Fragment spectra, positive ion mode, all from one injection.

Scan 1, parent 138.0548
65.039, 1%; 67.055, 1%; 78.035, 3%; 79.041, 4% [C5H5N+•]; 80.050, 1%; 92.050, 20% [C6H6N+ (CH2O2 lost)]; 93.057, 12% [C6H7N+•]; 94.065, 35% [C6H8N+ (CO2 lost)]; 95.068, 2%; 96.045, 6% [C5H6NO+ (C2H2O lost)]; 110.060, 16% [C6H8NO+ (CO lost)]; 111.063, 1%; 119.035, 3%; 136.041, 2%; 136.062, 2%; 138.055, 100% [C7H8NO2+ precursor]
Assignment: Composition C7H8NO2+; not identified further. Likely class: Pyridines and derivatives. Confidence 1.00. tR 15 s.

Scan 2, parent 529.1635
119.016, 68% [C4H7O2S+]; 120.018, 4%; 121.014, 4%; 130.049, 15% [C5H8NO3+]; 136.043, 45% [C4H10NO2S+]; 202.052, 10%; 248.059, 12% [C9H14NO5S+]; 265.085, 100%; 266.088, 11%; 267.084, 4%; 268.104, 11% [C10H22NO3S2+]
Assignment: Composition C18H33N4O10S2+; not identified further. Confidence 0.99. tR 24 s.

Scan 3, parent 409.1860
144.080, 7%; 146.061, 22% [C9H8NO+]; 159.089, 5%; 188.071, 100% [C11H10NO2+]; 189.072, 15%; 205.098, 22% [C11H13N2O2+]
Assignment: Composition C22H25N4O4+; not identified further. Likely class: Indoles and derivatives. Confidence 0.99. tR 59 s.
Possible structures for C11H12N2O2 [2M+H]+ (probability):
- Tryptophan, NC(Cc1c[nH]c2ccccc12)C(=O)O, p=0.30
- not listed, p=0.70

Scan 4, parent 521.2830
86.097, 7% [C5H12N+]; 130.050, 6% [C5H8NO3+]; 132.102, 49% [C6H14NO2+]; 133.106, 4%; 198.113, 11% [C10H16NO3+]; 244.119, 16% [C11H18NO5+]; 261.145, 100% [C11H21N2O5+]; 262.148, 12%
Assignment: Composition C22H41N4O10+; not identified further. Likely class: Carboxylic acids and derivatives. Confidence 0.99. tR 66 s.

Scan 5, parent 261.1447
84.045, 100% [C4H6NO+ (C7H15NO4 lost)]; 85.048, 4%; 86.061, 3%; 86.097, 67% [C5H12N+ (C6H9NO5 lost)]; 87.100, 4%; 102.055, 7% [C4H8NO2+ (C7H13NO3 lost)]; 114.055, 8% [C5H8NO2+ (C6H13NO3 lost)]; 130.050, 27% [C5H8NO3+ (C6H13NO2 lost)]; 132.102, 24% [C6H14NO2+ (C5H7NO3 lost)]; 142.050, 38% [C6H8NO3+ (C5H13NO2 lost)]; 152.107, 13% [C9H14NO+ (C2H7NO4 lost)]; 156.066, 3%; 169.086, 12% [C9H13O3+ (C2H8N2O2 lost)]; 170.118, 8% [C9H16NO2+ (C2H5NO3 lost)]; 197.128, 3%; 198.113, 34% [C10H16NO3+ (CH5NO2 lost)]; 244.118, 14% [C11H18NO5+ (NH3 lost)]
Assignment: gamma-Glutamylleucine, CC(C)CC(NC(=O)CCC(N)C(=O)O)C(=O)O or a close isomer (C11H20N2O5, [M+H]+). Likely class: Carboxylic acids and derivatives. Confidence 0.91. tR 67 s.
Possible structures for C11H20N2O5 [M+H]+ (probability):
- gamma-Glutamylleucine, CC(C)CC(NC(=O)CCC(N)C(=O)O)C(=O)O, p=0.48
- gamma-Glu-Ile, CCC(C)C(NC(=O)CCC(N)C(=O)O)C(=O)O, p=0.05
- CC(C)CC(NC(CCC(N)=O)C(=O)O)C(=O)O, p=0.04
- Glu-Leu, CC(C)CC(NC(=O)C(N)CCC(=O)O)C(=O)O, p=0.03
- not listed, p=0.40

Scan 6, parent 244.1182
130.053, 8%; 142.049, 100% [C6H8NO3+ (C5H10O2 lost)]; 143.059, 4%; 151.122, 8%; 156.063, 13%; 169.085, 27% [C9H13O3+ (C2H5NO2 lost)]; 198.114, 23%; 244.119, 5% [C11H18NO5+ precursor]
Assignment: Composition C11H18NO5+; not identified further. Another ion of the same compound would help confirm this. Confidence 0.98. tR 68 s.

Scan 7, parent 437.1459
107.048, 5%; 139.039, 100% [C7H7O3+]; 140.040, 9%; 145.064, 10% [C10H9O+]; 149.061, 15%; 191.069, 19%; 275.092, 23% [C15H15O5+ (C6H10O5 lost)]; 276.097, 7%
Assignment: C21H24O10, [M+H]+, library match (level 2). SMILES OCC1OC(Oc2cc(O)c3c(c2)OC(c2ccc(O)cc2)C(O)C3)C(O)C(O)C1O Regioisomers cannot be ruled out by MS2. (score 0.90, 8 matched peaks). tR 83 s.

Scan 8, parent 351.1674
145.029, 29% [C9H5O2+]; 149.054, 4%; 175.118, 15%; 177.054, 100% [C10H9O3+ (C6H14N4O2 lost)]; 178.058, 8%; 351.165, 9% [C16H23N4O5+ precursor]
Assignment: Ion C16H23N4O5+, likely [M+H]+ of C16H22N4O5; structure open. Confidence 0.99. tR 150 s.
Possible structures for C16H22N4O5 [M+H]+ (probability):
- COc1cc(C=CC(=O)NC(CCCNC(=N)N)C(=O)O)ccc1O (in silico), p=0.20
- COc1ccc(C=CC(=O)NC(CCCN=C(N)N)C(=O)O)cc1O, p=0.06
- not listed, p=0.74

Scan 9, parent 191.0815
92.050, 5% [C6H6N+ (C4H5NO2 lost)]; 120.045, 12% [C7H6NO+ (C3H5NO lost)]; 130.067, 8%; 132.045, 5% [C8H6NO+ (C2H5NO lost)]; 146.062, 3%; 150.089, 3%; 155.060, 16% [C10H7N2+ (2 H2O lost)]; 173.071, 100% [C10H9N2O+ (H2O lost)]; 174.075, 8%
Assignment: C10H10N2O2, seen as [M+H]+. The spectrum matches 2-[(1S)-1-hydroxyethyl]-1H-quinazolin-4-one, CC(O)c1nc(=O)c2ccccc2[nH]1 (MSI level 2). tR 170 s.

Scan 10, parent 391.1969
91.055, 14% [C7H7+]; 105.071, 6% [C8H9+]; 107.085, 3%; 119.086, 6% [C9H11+]; 125.059, 11%; 131.087, 13%; 133.067, 8%; 133.101, 93% [C10H13+]; 134.104, 5%; 147.080, 7% [C10H11O+]; 147.116, 32% [C11H15+]; 149.095, 12% [C10H13O+]; 149.132, 7% [C11H17+]; 151.111, 13% [C10H15O+]; 157.100, 3%; 163.112, 4%; 165.127, 7% [C11H17O+]; 175.111, 41% [C12H15O+]; 176.116, 6%; 181.122, 5% [C11H17O2+]; 193.122, 100% [C12H17O2+ (C6H14O7 lost)]; 194.125, 9%; 211.135, 21%
Assignment: Ion C18H31O9+, likely [M+H]+ of C18H30O9; structure open. Confidence 0.96. tR 183 s.

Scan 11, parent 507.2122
86.097, 21% [C5H12N+]; 90.037, 6% [C3H8NS+]; 119.015, 69% [C4H7O2S+]; 121.012, 4%; 130.050, 23% [C5H8NO3+]; 136.043, 47% [C4H10NO2S+]; 152.105, 10%; 197.131, 10%; 202.051, 12% [C6H10N4O2S+•]; 203.057, 6%; 225.125, 9%; 243.131, 19%; 248.060, 9%; 265.084, 100%; 266.086, 13%; 267.083, 7% [C8H15N2O8+]; 332.162, 4% [C17H22N3O4+ (C3H13NO5S lost)]; 378.165, 26% [C18H24N3O6+ (C2H11NO3S lost)]; 379.171, 4%; 507.218, 5%
Assignment: Ion C20H35N4O9S+, likely [M+H]+ of C20H34N4O9S; structure open. Confidence 0.98. tR 186 s.
Possible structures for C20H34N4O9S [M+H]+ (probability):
- CSCC(NC(=O)CCC(NC(=O)C(CC(C)C)NC(=O)CCC(N)C(=O)O)C(=O)O)C(=O)O (in silico), p=0.18
- not listed, p=0.82

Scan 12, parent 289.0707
107.048, 11% [C7H7O+ (C8H6O5 lost)]; 119.049, 4% [C8H7O+ (C7H6O5 lost)]; 121.028, 6% [C7H5O2+ (C8H8O4 lost)]; 133.100, 7%; 139.038, 8% [C7H7O3+ (C8H6O3 lost)]; 147.046, 6%; 149.022, 48%; 153.021, 19%; 169.064, 7%; 197.058, 6%; 207.065, 5% [C11H11O4+ (C4H2O2 lost)]; 215.031, 4%; 215.070, 100% [C13H11O3+ (C2H2O3 lost)]; 216.074, 10%; 243.060, 17%; 271.062, 20%; 272.063, 7%
Assignment: Composition C15H13O6+; not identified further. Another ion of the same compound would help confirm this. Confidence 0.92. tR 190 s.

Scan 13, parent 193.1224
79.054, 4%; 91.055, 30% [C7H7+ (C5H10O2 lost)]; 92.057, 3%; 93.069, 5% [C7H9+ (C5H8O2 lost)]; 95.050, 3%; 103.054, 3%; 105.070, 75% [C8H9+ (C4H8O2 lost)]; 106.074, 4%; 117.071, 3%; 119.086, 7% [C9H11+ (C3H6O2 lost)]; 128.064, 3%; 129.071, 4% [C10H9+ (C2H8O2 lost)]; 131.085, 16% [C10H11+ (C2H6O2 lost)]; 133.068, 6%; 133.101, 100% [C10H13+ (C2H4O2 lost)]; 134.106, 8%; 147.117, 11% [C11H15+ (CH2O2 lost)]; 149.095, 3%; 157.101, 3%; 175.113, 4%
Assignment: Composition C12H17O2+; not identified further. Confidence 1.00. tR 190 s.
Possible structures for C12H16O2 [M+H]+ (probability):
- CC(=O)OC1CC2CC1C1CC=CC21, p=0.21
- C=C(C)C1C=CC2(C)OC(=O)CC2C1, p=0.06
- not listed, p=0.73

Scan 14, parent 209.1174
79.055, 33% [C6H7+ (C6H10O3 lost)]; 81.069, 8%; 91.055, 48% [C7H7+ (C5H10O3 lost)]; 93.070, 32% [C7H9+ (C5H8O3 lost)]; 95.049, 7% [C6H7O+ (C6H10O2 lost)]; 97.065, 9% [C6H9O+ (C6H8O2 lost)]; 105.047, 15%; 105.070, 50% [C8H9+ (C4H8O3 lost)]; 107.048, 14% [C7H7O+ (C5H10O2 lost)]; 107.085, 65% [C8H11+ (C4H6O3 lost)]; 108.089, 8%; 115.055, 10% [C9H7+ (C3H10O3 lost)]; 116.062, 14% [C9H8+•]; 117.070, 17% [C9H9+ (C3H8O3 lost)]; 119.084, 10%; 121.066, 24% [C8H9O+ (C4H8O2 lost)]; 121.101, 26% [C9H13+ (C3H4O3 lost)]; 125.060, 10% [C7H9O2+ (C5H8O lost)]; 129.071, 21% [C10H9+ (C2H8O3 lost)]; 130.077, 13% [C10H10+•]; 131.085, 100% [C10H11+ (C2H6O3 lost)]; 133.101, 13% [C10H13+ (C2H4O3 lost)]; 145.101, 41% [C11H13+ (CH2O2 + H2O lost)]; 147.080, 15% [C10H11O+ (C2H6O2 lost)]; 149.096, 62% [C10H13O+ (C2H4O2 lost)]; 153.056, 8% [C8H9O3+ (C4H8 lost)]; 163.112, 14% [C11H15O+ (CH2O2 lost)]; 191.106, 10% [C12H15O2+ (H2O lost)]
Assignment: Composition C12H17O3+; not identified further. Confidence 1.00. tR 203 s.

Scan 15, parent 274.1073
107.048, 4%; 110.035, 7%; 126.056, 7% [C6H8NO2+ (C9H8O2 lost)]; 136.039, 10% [C7H6NO2+ (C8H10O2 lost)]; 137.048, 19% [C7H7NO2+•]; 138.053, 3%; 139.036, 6%; 201.092, 13%; 211.075, 6% [C14H11O2+ (CH5NO2 lost)]; 228.102, 100% [C14H14NO2+ (CH2O2 lost)]; 229.105, 14%; 274.109, 30% [C15H16NO4+ precursor]
Assignment: Ion C15H16NO4+, likely [M+H]+ of C15H15NO4; structure open. Confidence 0.96. tR 206 s.

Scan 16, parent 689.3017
137.096, 4%; 141.019, 4%; 145.051, 5%; 241.195, 10% [C18H25+]; 251.180, 12% [C19H23+]; 257.188, 8%; 269.190, 100% [C19H25O+]; 270.195, 22%; 271.196, 4%; 287.201, 61% [C19H27O2+]; 288.204, 11%; 297.185, 21% [C20H25O2+]; 315.196, 59% [C20H27O3+]; 316.200, 13%; 317.202, 4%; 333.207, 19% [C20H29O4+]; 334.211, 5%
Assignment: Composition C32H49O16+; not identified further. Confidence 0.99. tR 211 s.

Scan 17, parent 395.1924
162.065, 3%; 175.119, 10% [C6H15N4O2+]; 190.063, 12% [C11H10O3+•]; 193.086, 8% [C11H13O3+]; 206.057, 4% [C9H8N3O3+ (C9H19NO3 lost)]; 221.081, 100% [C12H13O4+ (C6H14N4O2 lost)]; 222.085, 12%; 395.192, 11% [C18H27N4O6+ precursor]
Assignment: Ion C18H27N4O6+, likely [M+H]+ of C18H26N4O6; structure open. Confidence 0.97. tR 218 s.
Possible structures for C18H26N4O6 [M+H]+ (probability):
- COc1cc(C=CC(=O)NC(CCCN=C(N)N)C(=O)O)cc(OC)c1OC (in silico), p=0.14
- not listed, p=0.86

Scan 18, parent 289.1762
84.045, 67% [C4H6NO+]; 86.097, 100% [C5H12N+]; 87.100, 6%; 102.054, 6% [C4H8NO2+ (C9H17NO3 lost)]; 123.045, 6% [C7H7O2+ (C6H18N2O3 lost)]; 130.049, 30% [C5H8NO3+ (C8H17NO2 lost)]; 142.050, 23% [C6H8NO3+ (C7H17NO2 lost)]; 142.088, 12%; 152.110, 20%; 154.122, 19% [C9H16NO+ (C4H9NO4 lost)]; 160.133, 44% [C8H18NO2+ (C5H7NO3 lost)]; 161.137, 6%; 169.083, 5%; 197.130, 8%; 198.113, 31% [C10H16NO3+ (C3H9NO2 lost)]; 198.146, 20%; 199.112, 5%; 226.142, 10%; 272.152, 16%
Assignment: Ion C13H25N2O5+, likely [M+H]+ of C13H24N2O5; structure open. Confidence 0.95. tR 223 s.
Possible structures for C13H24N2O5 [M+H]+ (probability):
- CCOC(=O)C(CC(C)C)NC(=O)CCC(N)C(=O)O (in silico), p=0.18
- not listed, p=0.82

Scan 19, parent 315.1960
131.084, 12%; 137.094, 12%; 143.084, 22%; 145.101, 21% [C11H13+ (C9H14O3 lost)]; 149.059, 19%; 155.086, 48% [C12H11+ (C8H16O3 lost)]; 157.101, 33% [C12H13+ (C8H14O3 lost)]; 159.119, 14%; 169.101, 19% [C13H13+ (C7H14O3 lost)]; 171.116, 21% [C13H15+ (C7H12O3 lost)]; 181.101, 16% [C14H13+ (C6H14O3 lost)]; 185.134, 11%; 195.117, 17% [C15H15+ (C5H12O3 lost)]; 197.133, 19% [C15H17+ (C5H10O3 lost)]; 199.146, 16%; 209.133, 32% [C16H17+ (C4H10O3 lost)]; 211.148, 66% [C16H19+ (C4H8O3 lost)]; 213.165, 14%; 223.148, 40% [C17H19+ (C3H8O3 lost)]; 225.164, 12% [C17H21+ (C3H6O3 lost)]; 241.195, 50% [C18H25+ (C2H2O3 lost)]; 251.180, 75% [C19H23+ (CH2O2 + H2O lost)]; 252.182, 11%; 269.161, 30%; 269.190, 100% [C19H25O+ (CH2O2 lost)]; 270.194, 18%; 297.184, 23% [C20H25O2+ (H2O lost)]; 315.195, 19% [C20H27O3+ precursor]
Assignment: Composition C20H27O3+; not identified further. Confidence 1.00. tR 228 s.

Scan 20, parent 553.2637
145.050, 2%; 269.191, 2%; 271.203, 2% [C17H28NaO+]; 287.201, 2%; 315.194, 3% [C18H28NaO3+]; 352.178, 2%; 361.185, 3%; 361.690, 2%; 370.188, 2%; 373.198, 8% [C20H30NaO5+ (C6H12O6 lost)]; 374.201, 2%; 379.196, 2%; 391.210, 54% [C20H32NaO6+ (C6H10O5 lost)]; 392.213, 11%; 393.213, 2%; 407.179, 5%; 425.188, 3%; 433.207, 2%; 442.207, 2%; 451.719, 2%; 485.204, 3%; 553.263, 100% [C26H42NaO11+ precursor]
Assignment: Ion C26H42NaO11+, likely [M+Na]+ of C26H42O11; structure open. Confidence 0.91. tR 228 s.

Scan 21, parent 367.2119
93.070, 18% [C7H9+]; 109.101, 35% [C8H13+]; 111.079, 24%; 119.085, 30% [C9H11+]; 121.100, 20% [C9H13+]; 133.103, 25%; 137.096, 39% [C9H13O+]; 139.075, 31% [C8H11O2+]; 143.084, 23%; 147.117, 31% [C11H15+]; 149.095, 38% [C10H13O+]; 157.101, 26% [C12H13+]; 159.116, 31% [C12H15+]; 169.101, 20% [C13H13+ (C7H18O6 lost)]; 183.117, 32% [C14H15+ (C6H16O6 lost)]; 195.104, 30%; 199.148, 30% [C15H19+ (C5H12O6 lost)]; 209.131, 18%; 239.179, 42% [C18H23+ (C2H8O6 lost)]; 249.163, 40% [C19H21+ (CH10O6 lost)]; 255.177, 19%; 257.191, 35% [C18H25O+ (C2H6O5 lost)]; 267.175, 100% [C19H23O+ (CH8O5 lost)]; 285.186, 81%; 303.198, 18%; 313.179, 30%; 331.192, 34%; 349.201, 57% [C20H29O5+ (H2O lost)]
Assignment: Ion C20H31O6+, likely [M+H]+ of C20H30O6; structure open. Confidence 0.93. tR 238 s.

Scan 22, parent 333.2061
109.101, 18% [C8H13+]; 131.085, 11% [C10H11+]; 133.102, 10% [C10H13+]; 137.096, 34% [C9H13O+ (C11H16O3 lost)]; 145.101, 11% [C11H13+ (C9H16O4 lost)]; 147.118, 10%; 155.085, 17% [C12H11+ (C8H18O4 lost)]; 157.102, 11% [C12H13+ (C8H16O4 lost)]; 159.117, 19% [C12H15+ (C8H14O4 lost)]; 169.101, 10% [C13H13+ (C7H16O4 lost)]; 171.117, 11% [C13H15+ (C7H14O4 lost)]; 173.133, 11% [C13H17+ (C7H12O4 lost)]; 185.133, 10% [C14H17+ (C6H12O4 lost)]; 195.117, 12%; 209.133, 16%; 211.147, 24%; 213.163, 12% [C16H21+ (C4H8O4 lost)]; 223.149, 12% [C17H19+ (C3H10O4 lost)]; 239.180, 10% [C18H23+ (C2H6O4 lost)]; 241.196, 50% [C18H25+ (C2H4O4 lost)]; 242.198, 10%; 251.179, 44% [C19H23+ (CH6O4 lost)]; 257.190, 16% [C18H25O+ (C2H4O3 lost)]; 259.206, 36% [C18H27O+ (C2H2O3 lost)]; 269.190, 100% [C19H25O+ (CH2O2 + H2O lost)]; 270.193, 18%; 287.201, 62% [C19H27O2+ (CH2O2 lost)]; 315.194, 16%
Assignment: Composition C20H29O4+; not identified further. Confidence 1.00. tR 243 s.

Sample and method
Source given for the study: food metagenome
MS platform: maXis
Sample metadata: material: pinto beans
Project: GFOP - subsets - Qemistree
